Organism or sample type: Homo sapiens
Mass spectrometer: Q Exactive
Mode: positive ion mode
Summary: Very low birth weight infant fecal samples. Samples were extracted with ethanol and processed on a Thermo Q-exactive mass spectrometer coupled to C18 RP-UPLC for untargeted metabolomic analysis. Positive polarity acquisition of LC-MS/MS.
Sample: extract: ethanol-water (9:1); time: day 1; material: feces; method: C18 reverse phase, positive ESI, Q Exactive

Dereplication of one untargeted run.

{"spectrum_id": "F1", "z": "1+", "rt_sec": 107, "selected_ion_mz": 442.1644, "ms2": [[87.0265,139,"C4H7S+"],[103.0391,143,"C4H7O3+"],[106.0653,999,"C7H8N+"],[127.0390,125,"C6H7O3+"],[130.0498,141,"C5H8NO3+"],[140.0683,396],[146.0602,391,"C9H8NO+"],[160.0430,648,"C6H10NO2S+"],[173.0713,252,"C10H9N2O+"],[201.0659,432,"C11H9N2O2+"],[248.0922,248,"C13H14NO4+"],[259.0703,236,"C13H11N2O4+"],[265.1185,888,"C13H17N2O4+"],[266.0988,232],[283.1287,275,"C13H19N2O5+"],[305.0955,134,"C15H17N2O3S+"],[333.0904,870,"C16H17N2O4S+"],[334.0944,155]]}
Assignment: Ion C19H28N3O7S+, likely [M+H]+ of C19H27N3O7S; structure open. Class: Carboxylic acids and derivatives. Confidence 0.98.
Structure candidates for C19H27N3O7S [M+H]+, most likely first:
- CC1(C)SC(C(NC(=O)C(N)c2ccccc2)C(=O)OCC(O)CO)NC1C(=O)O (in silico), p=17%
- CC1(C)SC(C(NC(=O)C(N)c2ccccc2)C(=O)O)NC1C(=O)OCC(O)CO (in silico), p=3%
- other, p=80%

{"spectrum_id": "F2", "z": "1+", "rt_sec": 123, "selected_ion_mz": 528.1700, "ms2": [[81.0338,44,"C5H5O+"],[97.0286,33],[109.0286,36],[121.0652,53,"C8H9O+"],[123.0443,33],[125.0600,34],[139.0755,36],[151.0392,999,"C8H7O3+"],[152.0427,82],[153.0546,36],[169.0498,187,"C8H9O4+"],[181.0498,615,"C9H9O4+"],[182.0529,78],[185.0816,60,"C9H13O4+"],[199.0601,38],[295.0813,110,"C14H15O7+"],[313.0913,67,"C14H17O8+"],[325.0913,34]]}
Assignment: Ion C23H30NO13+, likely [M+NH4]+ of C23H26O13; structure open. Class: Tannins. Confidence 1.00.

{"spectrum_id": "F3", "z": "1+", "rt_sec": 130, "selected_ion_mz": 504.3000, "ms2": [[73.0288,999,"C3H5O2+"],[74.0321,31],[87.0442,106,"C4H7O2+"],[89.0599,904,"C4H9O2+"],[90.0632,44],[117.0546,43,"C5H9O3+"],[133.0860,543,"C6H13O3+"],[134.0895,44],[135.1168,49,"C10H15+"],[177.1121,144,"C8H17O4+"],[181.0497,59,"C9H9O4+"],[193.1585,39],[205.1071,91,"C9H17O5+"],[211.1696,49,"C13H23O2+"],[447.3471,36],[459.2804,34]]}
Assignment: Ion C21H46NO12+, likely [M+NH4]+ of C21H42O12; structure open. Class: Carboxylic acids and derivatives. Confidence 0.92.

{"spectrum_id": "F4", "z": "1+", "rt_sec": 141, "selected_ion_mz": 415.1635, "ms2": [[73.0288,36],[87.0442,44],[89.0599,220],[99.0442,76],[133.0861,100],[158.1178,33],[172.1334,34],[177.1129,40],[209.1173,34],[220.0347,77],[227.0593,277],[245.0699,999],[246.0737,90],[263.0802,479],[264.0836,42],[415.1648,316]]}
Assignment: No annotation.

{"spectrum_id": "F5", "z": "1+", "rt_sec": 190, "selected_ion_mz": 356.2443, "ms2": [[81.0701,111,"C6H9+"],[93.0700,111,"C7H9+"],[95.0493,82,"C6H7O+"],[95.0856,131,"C7H11+"],[107.0856,92,"C8H11+"],[109.1013,110,"C8H13+"],[123.0804,83,"C8H11O+"],[125.0963,109,"C8H13O+"],[131.0857,83,"C10H11+"],[133.1011,118,"C10H13+"],[175.1119,116,"C12H15O+"],[235.1331,95],[310.2371,89,"C18H32NO3+ loss of CH2O2"],[320.2221,79,"C19H30NO3+ loss of 2 H2O"],[328.2480,375,"C18H34NO4+ loss of CO"],[329.2514,79],[338.2326,317,"C19H32NO4+ loss of H2O"],[356.2439,999,"precursor"]]}
Assignment: The ion is C19H34NO5+. Confidence 0.98.

{"spectrum_id": "F6", "z": "1+", "rt_sec": 199, "selected_ion_mz": 371.2400, "ms2": [[67.0547,326,"C5H7+"],[81.0701,395,"C6H9+"],[93.0700,446,"C7H9+"],[95.0856,507,"C7H11+"],[97.1012,231,"C7H13+"],[99.0440,246,"C5H7O2+"],[99.0806,229,"C6H11O+"],[107.0855,532,"C8H11+"],[109.1012,438,"C8H13+"],[111.0805,228,"C7H11O+"],[121.1012,298,"C9H13+"],[123.0804,250,"C8H11O+"],[125.0961,368,"C8H13O+"],[133.1012,222,"C10H13+"],[149.0962,247,"C10H13O+"],[167.1069,562,"C10H15O2+"],[291.1956,265],[371.2403,999,"precursor"]]}
Assignment: Ion C18H36NaO6+, likely [M+Na]+ of C18H36O6; structure open. Another ion of the same compound would help confirm this. Confidence 0.90.

{"spectrum_id": "F7", "z": "1+", "rt_sec": 312, "selected_ion_mz": 431.3512, "ms2": [[57.0704,588,"C4H9+"],[69.0703,412,"C5H9+"],[71.0859,378,"C5H11+"],[81.0702,999,"C6H9+"],[83.0858,257,"C6H11+"],[85.1015,309],[95.0857,642,"C7H11+"],[97.1013,244,"C7H13+"],[107.0857,327,"C8H11+"],[109.1012,408,"C8H13+"],[119.0856,277,"C9H11+"],[121.1015,329,"C9H13+"],[135.1170,405,"C10H15+"],[163.1481,285,"C12H19+"],[191.1068,244],[247.1700,289],[275.2727,286],[413.3403,699,"C28H45O2+ loss of H2O"]]}
Assignment: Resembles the [M+H-H2O]+ spectrum of cholestan-6-oxo-3,5-diol (LMST01010126) (CC(C)CCCC(C)C1CCC2C3CC(=O)C4(O)CC(O)CCC4(C)C3CCC12C, m/z 401.3414); the precursor differs by +CH2O. Ion formula C28H47O3+. The formula is firmer than the structure.

{"spectrum_id": "F8", "z": "1+", "rt_sec": 328, "selected_ion_mz": 437.3418, "ms2": [[57.0705,287,"C4H9+"],[69.0703,74,"C5H9+"],[71.0859,227,"C5H11+"],[73.0287,99,"C3H5O2+"],[81.0701,93,"C6H9+"],[85.1014,161,"C6H13+"],[89.0599,560],[95.0856,128,"C7H11+"],[109.1015,70,"C8H13+"],[133.0862,292],[195.1230,101],[239.1496,178],[311.2368,69,"C22H31O+"],[339.2686,135,"C24H35O+ loss of C6H10O"],[340.2764,391,"C24H36O+•"],[341.2806,72],[421.3518,89],[437.3425,999,"precursor"]]}
Assignment: The ion is C30H45O2+. Another ion of the same compound would help confirm this. Confidence 0.91.

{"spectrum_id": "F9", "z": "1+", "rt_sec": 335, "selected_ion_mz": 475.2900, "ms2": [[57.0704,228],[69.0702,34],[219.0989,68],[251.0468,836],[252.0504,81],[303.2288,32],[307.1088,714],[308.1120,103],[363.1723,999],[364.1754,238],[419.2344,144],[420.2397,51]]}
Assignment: No confident match or formula.

{"spectrum_id": "F10", "z": "1+", "rt_sec": 377, "selected_ion_mz": 562.5600, "ms2": [[57.0704,77,"C4H9+"],[59.0497,64,"C3H7O+"],[81.0702,80,"C6H9+"],[82.0656,128,"C5H8N+"],[95.0856,77,"C7H11+"],[236.2373,582,"C16H30N+"],[237.2404,93],[250.2531,917,"C17H32N+"],[251.2566,167],[252.2685,98,"C17H34N+"],[254.2490,56,"C16H32NO+"],[264.2685,999,"C18H34N+"],[265.2720,163],[268.2641,127,"C17H34NO+"],[278.2841,94,"C19H36N+"],[280.2637,39],[282.2800,125,"C18H36NO+"],[308.2947,67,"C20H38NO+"]]}
Assignment: Ion C37H72NO2+, likely [M+H-H2O]+ of C37H73NO3; structure open. Class: Sphingolipids. Confidence 0.95.

{"spectrum_id": "F11", "z": "1+", "rt_sec": 382, "selected_ion_mz": 688.6115, "ms2": [[57.0340,470,"C3H5O+"],[57.0704,770,"C4H9+"],[59.0497,319,"C3H7O+"],[67.0547,370,"C5H7+"],[69.0703,330,"C5H9+"],[71.0860,623,"C5H11+"],[75.0444,154,"C3H7O2+"],[81.0701,828,"C6H9+"],[83.0857,667,"C6H11+"],[85.1013,403,"C6H13+"],[95.0856,920,"C7H11+"],[97.1015,598,"C7H13+"],[109.1013,729,"C8H13+"],[123.1169,413,"C9H15+"],[137.1325,163,"C10H17+"],[313.2736,999,"C19H37O3+"],[341.3071,639,"C21H41O3+"],[653.5718,421,"C40H77O6+ loss of H2O + NH3"]]}
Assignment: Ion C40H82NO7+, likely [M+NH4]+ of C40H78O7; structure open. Class: Glycerolipids. Confidence 0.97.
Structure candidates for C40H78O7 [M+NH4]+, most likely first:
- CCCCCCCCCCCCCCCCCC(=O)OCC(O)COCC(O)COC(=O)CCCCCCCCCCCCCCC (in silico), p=8%
- CCCCCCCCCCCCCCCCCC(=O)OCC(CO)OC(CO)COC(=O)CCCCCCCCCCCCCCC, p=6%
- CC(C)CCCCCCCCCCCCCCC(=O)OCC(O)COCC(O)COC(=O)CCCCCCCCCCCCC(C)C (in silico), p=5%
- other, p=81%

{"spectrum_id": "F12", "z": "1+", "rt_sec": 400, "selected_ion_mz": 668.6196, "ms2": [[57.0340,74,"C3H5O+"],[57.0704,58,"C4H9+"],[59.0497,360,"C3H7O+"],[60.0449,999,"C2H6NO+"],[69.0704,68,"C5H9+"],[81.0700,224,"C6H9+"],[83.0857,96,"C6H11+"],[93.0701,69,"C7H9+"],[95.0853,187,"C7H11+"],[107.0852,57,"C8H11+"],[109.1012,69,"C8H13+"],[119.0858,74,"C9H11+"],[121.1013,75,"C9H13+"],[262.2531,483,"C18H32N+"],[280.2628,405,"C18H34NO+"],[298.2721,89],[385.2356,88],[650.6084,271,"C41H80NO4+ loss of H2O"]]}
Assignment: The ion is C41H82NO5+. Class: Sphingolipids. Confidence 0.98.

{"spectrum_id": "F13", "z": "1+", "rt_sec": 407, "selected_ion_mz": 760.5800, "ms2": [[57.0340,72,"C3H5O+"],[59.0497,618,"C3H7O+"],[86.0964,161,"C5H12N+"],[99.0808,44,"C6H11O+"],[108.0559,32],[115.0758,55,"C6H11O2+"],[117.0909,51,"C6H13O2+"],[184.0733,999,"C5H15NO4P+"],[185.0777,49],[502.9870,50],[592.1899,47],[673.4977,41],[716.9078,40]]}
Assignment: The ion is C42H83NO8P+. Class: Glycerophospholipids. Confidence 0.96.

{"spectrum_id": "F14", "z": "1+", "rt_sec": 422, "selected_ion_mz": 582.5834, "ms2": [[60.0448,440,"C2H6NO+"],[69.0702,97,"C5H9+"],[71.0860,99,"C5H11+"],[81.0700,224,"C6H9+"],[83.0859,95,"C6H11+"],[95.0854,234,"C7H11+"],[109.1015,92,"C8H13+"],[264.2688,110,"C18H34N+"],[266.2848,269,"C18H36N+"],[270.2784,134,"C17H36NO+"],[281.2951,91],[282.2780,500,"C18H36NO+"],[284.2933,477,"C18H38NO+"],[285.2975,126],[298.3092,467,"C19H40NO+"],[312.3258,107,"C20H42NO+"],[564.5723,999,"C37H74NO2+ loss of H2O"],[565.5764,534]]}
Assignment: Ion C37H76NO3+, likely [M+H]+ of C37H75NO3; structure open. Class: Sphingolipids. Confidence 0.98.

{"spectrum_id": "F15", "z": "1+", "rt_sec": 443, "selected_ion_mz": 716.6400, "ms2": [[55.0549,96,"C4H7+"],[57.0341,95,"C3H5O+"],[57.0704,334,"C4H9+"],[59.0496,115,"C3H7O+"],[69.0701,194,"C5H9+"],[71.0859,233,"C5H11+"],[75.0444,102,"C3H7O2+"],[81.0701,516,"C6H9+"],[83.0857,322,"C6H11+"],[85.1015,230,"C6H13+"],[95.0857,662,"C7H11+"],[97.1012,354,"C7H13+"],[109.1012,499,"C8H13+"],[111.1166,222,"C8H15+"],[123.1167,231,"C9H15+"],[341.3053,999,"C21H41O3+"],[342.3101,135],[415.3437,116,"C24H47O5+"]]}
Assignment: Ion C42H86NO7+, likely [M+NH4]+ of C42H82O7; structure open. Class: Glycerolipids. Confidence 0.98.
Structure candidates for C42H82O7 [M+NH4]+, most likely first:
- CCCCCCCCCCCCCCCCCC(=O)OCC(COCC(O)CO)OC(=O)CCCCCCCCCCCCCCCCC, p=16%
- CCCCCCCCCCCCCCCCCC(=O)OCC(COC(=O)CCCCCCCCCCCCCCCCC)OCC(O)CO (in silico), p=6%
- CCCCCCCCCCCCCCCCCC(=O)OCC(O)COCC(CO)OC(=O)CCCCCCCCCCCCCCCCC, p=5%
- CC(C)CCCCCCCCCCCCCCC(=O)OCC(O)COCC(O)COC(=O)CCCCCCCCCCCCCCC(C)C, p=5%
- CCCCCCCCCCCCCCCCCC(=O)OCC(O)COCC(O)COC(=O)CCCCCCCCCCCCCCCCC, p=4%
- other, p=64%

{"spectrum_id": "F16", "z": "1+", "rt_sec": 460, "selected_ion_mz": 760.5803, "ms2": [[57.0340,36],[59.0497,118,"C3H7O+"],[86.0965,101,"C5H12N+"],[124.9998,34],[184.0735,999,"C5H15NO4P+"],[185.0775,47],[226.9516,33]]}
Assignment: Ion C42H83NO8P+, likely [M+H]+ of C42H82NO8P; structure open. Class: Glycerophospholipids. Confidence 0.92.
